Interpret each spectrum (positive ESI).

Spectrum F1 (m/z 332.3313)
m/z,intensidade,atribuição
57.0706,6,C4H9+
58.0659,36,C3H8N+
59.9909,3,
67.0548,3,
69.0704,2,
71.0861,4,
81.0704,4,
88.0220,13,
91.0547,100,C7H7+
92.0580,6,
95.0859,4,
116.0530,9,
119.0857,2,
240.2684,26,C16H34N+ (C7H8 lost)
241.2721,4,
313.2727,3,
314.0832,6,
332.3307,90,C23H42N+ (precursor)
Assignment: Benzyl-dimethyl-tetradecylammonium, CCCCCCCCCCCCCC[N+](C)(C)Cc1ccccc1 or a close isomer (C23H42N, [M]+). Class: Benzene and substituted derivatives. (p = 0.98). RT 182 s.
Structure candidates for C23H42N [M]+, most likely first: Benzyl-dimethyl-tetradecylammonium, CCCCCCCCCCCCCC[N+](C)(C)Cc1ccccc1 0.44 | not listed 0.56

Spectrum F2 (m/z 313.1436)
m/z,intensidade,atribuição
57.0343,3,
57.0706,9,C4H9+
67.0548,2,
69.0705,2,
71.0861,5,C5H11+
81.0703,3,
85.1016,3,
91.0546,100,C7H7+
92.0580,7,
95.0859,4,C7H11+
109.1014,2,
149.0233,34,C8H5O3+
150.0268,3,
Assignment: Composition C19H21O4+; not identified further. (p = 1.00). RT 184 s.

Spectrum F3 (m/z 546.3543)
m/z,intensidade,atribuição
57.0706,13,C4H9+
71.0861,9,C5H11+
81.0703,7,C6H9+
85.1015,5,C6H13+
86.0969,26,C5H12N+
89.0601,9,
95.0859,6,C7H11+
104.1073,100,C5H14NO+
120.9662,8,
146.9817,13,C2H5NaO4P+
184.0731,8,
207.9979,17,
341.3042,15,
443.2518,9,
461.2636,19,
487.2791,30,
488.2817,8,
546.3516,22,C26H54NNaO7P+ (precursor)
Assignment: [M+Na]+ of C26H54NO7P. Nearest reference: LPC 18:0; the fit is partial. RT 184 s.

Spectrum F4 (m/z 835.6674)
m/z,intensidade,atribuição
60.0814,5,C3H10N+
67.0548,7,C5H7+
69.0704,5,C5H9+
71.0735,12,
79.0547,5,C6H7+
81.0704,7,C6H9+
86.0968,66,C5H12N+
93.0703,5,C7H9+
95.0858,6,C7H11+
124.9998,22,
146.9816,26,C2H5NaO4P+
184.0732,100,
185.0771,7,
651.5262,7,
652.6118,6,
776.5936,12,C44H84NNaO6P+ (C3H9N lost)
777.5975,6,
835.6687,6,C47H93N2NaO6P+ (precursor)
Assignment: Composition C47H93N2NaO6P+; not identified further. Class: Sphingolipids. (p = 0.92). RT 186 s.

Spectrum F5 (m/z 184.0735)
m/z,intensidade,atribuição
60.0815,15,C3H10N+
70.0657,16,C4H8N+
81.0704,8,
84.0449,9,C4H6NO+
86.0968,72,C5H12N+ (H3PO4 lost)
98.9843,10,H4O4P+ (C5H11N lost)
109.0107,10,
113.9638,12,
114.9563,20,
115.9643,12,
116.9721,19,
117.9800,13,
121.9661,9,
124.9999,59,C2H6O4P+ (C3H9N lost)
126.0551,12,
139.9879,9,
168.9777,23,
184.0733,100,C5H15NO4P+ (precursor)
Assignment: Composition C5H15NO4P+; not identified further. Possibly formed in the source. (p = 0.98). RT 193 s.

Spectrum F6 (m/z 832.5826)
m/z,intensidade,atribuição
60.0814,6,C3H10N+
71.0735,5,
81.0704,2,
86.0968,39,C5H12N+
87.1001,2,
91.0545,2,
98.9845,4,
104.1073,2,
124.9998,21,C2H6O4P+
146.9816,8,
184.0732,100,C5H15NO4P+
185.0767,5,
649.5151,3,
773.5062,2,
Assignment: [M+H]+ of PC 40:7, C48H82NO8P. (p = 0.92). RT 199 s.

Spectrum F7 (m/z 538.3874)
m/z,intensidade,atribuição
57.0342,11,C3H5O+
57.0706,46,C4H9+
62.0607,35,C2H8NO+
67.0549,15,C5H7+
69.0705,11,C5H9+
71.0861,34,C5H11+
81.0704,18,C6H9+
83.0860,12,C6H11+
85.1016,21,C6H13+
95.0859,15,C7H11+
98.9846,16,H4O4P+
104.1074,20,
155.0105,13,C3H8O5P+
264.2675,41,
283.2617,18,
366.3712,17,
397.3669,100,
398.3704,28,
Assignment: lysophosphatidylethanolamine; LPE 22:0; C27H56NO7P; [M+H]+. RT 200 s.

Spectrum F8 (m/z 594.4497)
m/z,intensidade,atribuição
57.0706,9,C4H9+
60.0814,18,C3H10N+
67.0547,4,
69.0704,3,
71.0734,5,
71.0860,7,C5H11+
81.0702,4,
85.1017,4,C6H13+
86.0968,44,C5H12N+
95.0858,4,
98.9845,6,H4O4P+
104.1072,100,C5H14NO+
105.1104,5,
124.9998,30,C2H6O4P+
184.0731,88,C5H15NO4P+
185.0768,4,
576.4341,3,
594.4466,19,C31H65NO7P+ (precursor)
Assignment: Fragments are those of a lysophosphatidylcholine. Mass fits LPC 23:0, C31H64NO7P, as [M+H]+. The spectrum gives chain length, not branching or attachment site. RT 202 s.

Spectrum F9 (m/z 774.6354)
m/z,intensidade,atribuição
60.0814,6,C3H10N+
71.0735,3,
86.0968,28,C5H12N+
98.9844,3,
104.1073,2,
124.9998,19,C2H6O4P+
184.0732,100,C5H15NO4P+
185.0767,6,
Assignment: Level 3: PC O-36:1 | C44H88NO7P | [M+H]+. RT 212 s.

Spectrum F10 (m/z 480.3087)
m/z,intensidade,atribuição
55.0548,18,C4H7+
57.0341,12,C3H5O+
57.0705,23,C4H9+
62.0605,11,C2H8NO+
67.0548,20,C5H7+
69.0706,28,C5H9+
71.0860,14,C5H11+
81.0702,18,C6H9+
83.0859,18,C6H11+
85.1015,6,C6H13+
93.0701,14,C7H9+
95.0859,22,C7H11+
97.1015,12,C7H13+
109.1012,11,C8H13+
155.0099,6,C3H8O5P+
339.2885,100,
340.2913,22,
341.3031,26,
Assignment: [M+H]+ of LPE 18:1, C23H46NO7P (rule-based lipid annotation). RT 213 s.

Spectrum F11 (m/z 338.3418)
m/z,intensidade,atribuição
55.0549,80,C4H7+
57.0340,16,C3H5O+
57.0706,57,C4H9+
67.0549,42,C5H7+
69.0704,95,C5H9+
71.0861,38,C5H11+
79.0547,25,C6H7+
81.0704,77,C6H9+
83.0859,70,C6H11+
93.0703,29,C7H9+
95.0859,61,C7H11+
97.1014,57,C7H13+
109.1014,31,C8H13+
111.1169,19,C8H15+
121.1010,21,
135.1164,25,C10H15+
321.3134,28,
338.3406,100,C22H44NO+ (precursor)
Assignment: Composition C22H44NO+; not identified further. (p = 1.00). RT 214 s.

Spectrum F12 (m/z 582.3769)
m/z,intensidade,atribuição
55.0549,32,C4H7+
57.0706,89,C4H9+
60.0450,41,C2H6NO+
67.0548,43,C5H7+
69.0704,37,C5H9+
71.0861,51,C5H11+
79.0547,25,C6H7+
81.0704,48,C6H9+
83.0858,27,C6H11+
85.1016,23,C6H13+
88.0396,100,C3H6NO2+
95.0858,46,C7H11+
98.9844,71,H4O4P+
106.0500,57,C3H8NO3+
155.0101,54,C3H8O5P+
279.2668,26,
397.3661,92,
398.3717,31,
Assignment: [M+H]+ of LPS 22:0, C28H56NO9P. (p = 0.92). RT 220 s.

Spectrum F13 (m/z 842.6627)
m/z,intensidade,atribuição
60.0814,5,C3H10N+
71.0735,4,
86.0968,32,C5H12N+
98.9844,3,
104.1072,2,
124.9998,20,C2H6O4P+
146.9815,2,
184.0731,100,C5H15NO4P+
185.0766,6,
Assignment: Likely formula C48H92NO8P ([M+H]+, ion C48H93NO8P+). Class: Glycerophospholipids. (p = 0.98). RT 221 s.

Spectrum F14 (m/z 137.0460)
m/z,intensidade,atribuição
56.0502,2,
68.0501,1,
69.0453,1,C3H5N2+ (C2N2O lost)
91.0546,2,
94.0403,5,C4H4N3+ (HNCO lost)
94.0652,1,
95.0606,2,
96.0445,1,
96.0559,1,
96.0685,1,
97.0763,1,
109.0763,2,
110.0351,6,C4H4N3O+ (HCN lost)
110.0602,1,
110.0717,1,
119.0353,7,C5H3N4+ (H2O lost)
121.0396,1,
137.0457,100,C5H5N4O+ (precursor)
Assignment: Likely formula C5H4N4O ([M+H]+, ion C5H5N4O+). (p = 0.99). RT 222 s.
Structure candidates for C5H4N4O [M+H]+, most likely first: Hypoxanthine, Oc1ncnc2nc[nH]c12 0.26 | Allopurinol, Oc1ncnc2n[nH]cc12 0.06 | not listed 0.68

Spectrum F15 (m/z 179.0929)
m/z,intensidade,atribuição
58.0658,22,C3H8N+
79.0546,14,C6H7+
81.0704,17,C6H9+ (C2H2N4O lost)
88.0218,36,
91.0545,44,
95.0606,32,C5H7N2+ (C3H4N2O lost)
105.0701,15,
110.0716,27,C5H8N3+ (C3H3NO lost)
116.9721,32,
119.0494,38,
136.0868,27,C7H10N3+ (HNCO lost)
137.0458,19,C5H5N4O+ (C3H6 lost)
137.0819,100,C6H9N4+ (C2H2O lost)
138.1026,16,
139.0977,14,
139.9876,21,
160.0755,64,C8H8N4+•
179.0931,27,C8H11N4O+ (precursor)
Assignment: Composition C8H11N4O+; not identified further. (p = 0.91). RT 223 s.
Structure candidates for C8H10N4O [M+H]+, most likely first: 5-methyl-3-[(4-methylpyrazol-1-yl)methyl]-1,2,4-oxadiazole, Cc1cnn(Cc2noc(C)n2)c1 0.07 | 5-methyl-3-[(5-methylpyrazol-1-yl)methyl]-1,2,4-oxadiazole, Cc1nc(Cn2nccc2C)no1 0.05 | not listed 0.88

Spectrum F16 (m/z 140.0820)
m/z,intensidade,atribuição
56.0502,18,C3H6N+ (C3H4N2O lost)
57.0454,19,C2H5N2+ (C4H5NO lost)
58.0295,26,C2H4NO+ (C4H6N2 lost)
70.0657,29,C4H8N+ (C2H2N2O lost)
74.0970,22,
81.0453,12,C4H5N2+ (C2H5NO lost)
95.0608,10,C5H7N2+ (CH3NO lost)
96.0813,12,
97.0765,15,C5H9N2+ (HNCO lost)
98.0716,100,C4H8N3+ (C2H2O lost)
99.0556,33,C4H7N2O+ (C2H3N lost)
100.0875,10,
116.9720,29,
118.9675,12,
121.0399,14,
122.0713,46,C6H8N3+ (H2O lost)
138.1022,19,
140.0818,73,C6H10N3O+ (precursor)
Assignment: Composition C6H10N3O+; not identified further. (p = 1.00). RT 225 s.

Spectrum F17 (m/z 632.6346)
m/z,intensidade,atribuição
55.0549,4,C4H7+
56.0502,5,C3H6N+
57.0706,5,C4H9+
67.0549,8,C5H7+
69.0704,4,C5H9+
71.0862,3,
79.0547,5,C6H7+
81.0704,7,C6H9+
82.0656,23,C5H8N+
93.0703,5,C7H9+
95.0859,6,C7H11+
96.0812,4,C6H10N+
107.0857,3,
252.2680,8,
264.2680,100,
265.2717,23,
282.2787,12,
632.6319,5,C42H82NO2+ (precursor)
Assignment: ceramide; Cer 18:1;O2/24:0; C42H83NO3; [M+H-H2O]+. RT 233 s.

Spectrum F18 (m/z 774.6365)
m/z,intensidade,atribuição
60.0815,6,C3H10N+
67.0548,3,
71.0735,3,
86.0969,29,C5H12N+
95.0859,2,
98.9845,3,
104.1074,2,
120.9663,3,
124.9999,19,C2H6O4P+
164.0081,3,
184.0733,100,C5H15NO4P+
185.0769,6,
385.2733,3,
Assignment: Level 3: PC O-36:1 | C44H88NO7P | [M+H]+. RT 233 s.

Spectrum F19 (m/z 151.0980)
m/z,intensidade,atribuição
56.0502,100,C3H6N+ (C4H5N3 lost)
61.0113,47,
68.0501,22,C4H6N+ (C3H5N3 lost)
69.0453,19,C3H5N2+ (C4H6N2 lost)
83.0608,23,C4H7N2+ (C3H4N2 lost)
88.0047,20,
95.0607,17,C5H7N2+ (C2H4N2 lost)
102.0553,26,
104.0532,76,
109.0763,27,C6H9N2+ (CH2N2 lost)
110.0352,29,
110.0716,60,C5H8N3+ (C2H3N lost)
111.0204,17,
111.0794,45,
124.0870,24,C6H10N3+ (HCN lost)
133.0318,49,
149.0818,32,
151.0978,57,C7H11N4+ (precursor)
Assignment: Composition C7H11N4+; not identified further. (p = 0.92). RT 234 s.

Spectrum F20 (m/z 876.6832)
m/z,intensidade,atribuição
67.0549,7,C5H7+
69.0705,6,C5H9+
71.0735,5,
71.0861,4,
79.0547,2,
81.0704,9,C6H9+
83.0860,3,
86.0969,39,C5H12N+
95.0859,6,C7H11+
97.1015,2,
98.9845,3,
104.1072,3,
109.1014,3,
124.9999,20,C2H6O4P+
146.9816,7,
184.0733,100,C5H15NO4P+
185.0772,4,
876.6859,3,
Assignment: [M+H]+ of PC O-44:6, C52H94NO7P. (p = 0.95). RT 234 s.

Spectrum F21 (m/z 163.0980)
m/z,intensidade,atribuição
54.0346,58,C3H4N+
81.0452,55,C4H5N2+ (C4H6N2 lost)
82.0530,35,
83.0607,36,C4H7N2+ (C4H4N2 lost)
84.0448,35,
95.0606,22,C5H7N2+ (C3H4N2 lost)
107.0606,15,C6H7N2+ (C2H4N2 lost)
116.0703,12,
120.0555,20,C6H6N3+ (C2H5N lost)
121.0641,19,C6H7N3+•
121.0761,16,C7H9N2+ (CH2N2 lost)
122.0714,90,C6H8N3+ (C2H3N lost)
123.0798,29,C6H9N3+•
123.0917,13,C7H11N2+ (CN2 lost)
124.0866,18,C6H10N3+ (C2HN lost)
136.0867,27,C7H10N3+ (HCN lost)
148.0866,32,
163.0975,100,C8H11N4+ (precursor)
Assignment: Composition C8H11N4+; not identified further. (p = 0.99). RT 236 s.

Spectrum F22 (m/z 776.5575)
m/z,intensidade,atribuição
55.0549,3,
57.0706,3,
60.0815,6,C3H10N+
67.0548,5,C5H7+
69.0704,2,
71.0735,3,
79.0548,4,
81.0704,4,C6H9+
86.0968,29,C5H12N+
91.0546,4,C7H7+
93.0702,3,
95.0859,3,
98.9845,3,
124.9999,19,C2H6O4P+
164.0082,2,
184.0732,100,C5H15NO4P+
185.0767,8,
385.2731,5,C18H42O6P+
Assignment: Composition C45H79NO7P+; not identified further. Class: Glycerophospholipids. (p = 0.98). RT 238 s.

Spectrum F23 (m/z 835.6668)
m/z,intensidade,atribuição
67.0549,13,C5H7+
69.0705,8,C5H9+
71.0735,13,
79.0548,7,C6H7+
81.0704,12,C6H9+
86.0969,94,C5H12N+
93.0703,9,C7H9+
95.0859,11,C7H11+
124.9999,21,
146.9817,48,C2H5NaO4P+
184.0733,100,
185.0768,10,
651.5241,10,C38H72N2O4P+
652.6127,7,
776.5936,17,C44H84NNaO6P+ (C3H9N lost)
777.5989,9,
778.6064,7,
835.6683,9,C47H93N2NaO6P+ (precursor)
Assignment: Composition C47H93N2NaO6P+; not identified further. Class: Sphingolipids. (p = 0.92). RT 241 s.

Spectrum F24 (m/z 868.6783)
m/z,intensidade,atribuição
67.0548,3,
71.0735,4,
81.0704,3,
86.0969,34,C5H12N+
95.0858,2,
98.9845,4,H4O4P+
104.1072,2,
124.9999,22,C2H6O4P+
146.9816,4,
184.0732,100,C5H15NO4P+
185.0768,6,
207.9983,3,
868.6776,5,
Assignment: Likely formula C50H94NO8P ([M+H]+, ion C50H95NO8P+). (p = 0.93). RT 245 s.

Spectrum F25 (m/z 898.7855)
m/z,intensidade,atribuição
67.0548,92,C5H7+
69.0705,44,C5H9+
79.0547,31,C6H7+
81.0704,100,C6H9+
83.0860,26,C6H11+
86.0968,46,C5H12N+
91.0545,22,C7H7+
93.0702,36,C7H9+
95.0859,73,C7H11+
107.0858,18,C8H11+
109.1015,27,C8H13+
121.1012,17,
146.9817,26,
184.0733,52,C9H12O4+•
599.5029,45,
601.5182,88,
602.5219,19,
603.5328,26,
Assignment: Precursor ion composition C57H104NO6+; no structure assigned. RT 254 s.

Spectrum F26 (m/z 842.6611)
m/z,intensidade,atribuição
60.0815,4,C3H10N+
67.0548,3,
69.0704,3,
71.0735,3,
81.0703,3,
86.0968,29,C5H12N+
95.0858,3,
98.9845,3,
104.1073,2,
124.9998,19,C2H6O4P+
146.9817,3,
184.0732,100,C5H15NO4P+
185.0768,5,
659.6011,3,
Assignment: Likely formula C48H92NO8P ([M+H]+, ion C48H93NO8P+). Class: Glycerophospholipids. (p = 0.98). RT 266 s.

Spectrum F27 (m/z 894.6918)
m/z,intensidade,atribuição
67.0548,14,C5H7+
69.0704,6,C5H9+
71.0735,5,
71.0859,4,C5H11+
79.0548,5,C6H7+
81.0703,13,C6H9+
86.0968,35,C5H12N+
93.0702,6,C7H9+
95.0859,11,C7H11+
98.9842,4,
109.1015,5,C8H13+
124.9998,21,C2H6O4P+
146.9815,9,
184.0731,100,C5H15NO4P+
185.0771,6,
207.9974,4,
597.4863,6,C32H70O7P+
599.5020,9,
Assignment: Likely formula C52H96NO8P ([M+H]+, ion C52H97NO8P+). Class: Glycerophospholipids. (p = 0.92). RT 266 s.

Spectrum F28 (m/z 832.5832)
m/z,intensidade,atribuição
60.0814,5,C3H10N+
67.0548,4,C5H7+
71.0735,5,
79.0547,3,
81.0704,4,C6H9+
86.0968,36,C5H12N+
91.0545,3,
93.0702,3,
95.0859,3,
98.9845,3,
104.1072,3,
120.9662,3,
124.9998,19,C2H6O4P+
146.9816,8,
184.0732,100,C5H15NO4P+
185.0768,7,
207.9978,4,
649.5156,5,
Assignment: [M+H]+ of PC 40:7, C48H82NO8P. (p = 0.90). RT 273 s.

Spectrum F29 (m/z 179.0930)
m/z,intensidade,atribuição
56.0138,12,C2H2NO+
56.0501,13,C3H6N+
58.0658,15,C3H8N+
68.0500,21,C4H6N+
88.0220,23,
91.0547,17,
95.0607,38,C5H7N2+ (C3H4N2O lost)
96.0559,12,C4H6N3+ (C4H5NO lost)
97.0763,15,C5H9N2+ (C3H2N2O lost)
109.0763,13,C6H9N2+ (C2H2N2O lost)
110.0715,23,C5H8N3+ (C3H3NO lost)
119.0491,23,
122.0716,12,C6H8N3+ (C2H3NO lost)
136.0869,35,C7H10N3+ (HNCO lost)
137.0821,100,C6H9N4+ (C2H2O lost)
138.1023,23,
160.0756,19,C8H8N4+•
179.0927,31,C8H11N4O+ (precursor)
Assignment: Best ion formula, uncertain: C8H11N4O+. (p = 0.87). RT 275 s.

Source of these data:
MS platform: Q Exactive Plus
This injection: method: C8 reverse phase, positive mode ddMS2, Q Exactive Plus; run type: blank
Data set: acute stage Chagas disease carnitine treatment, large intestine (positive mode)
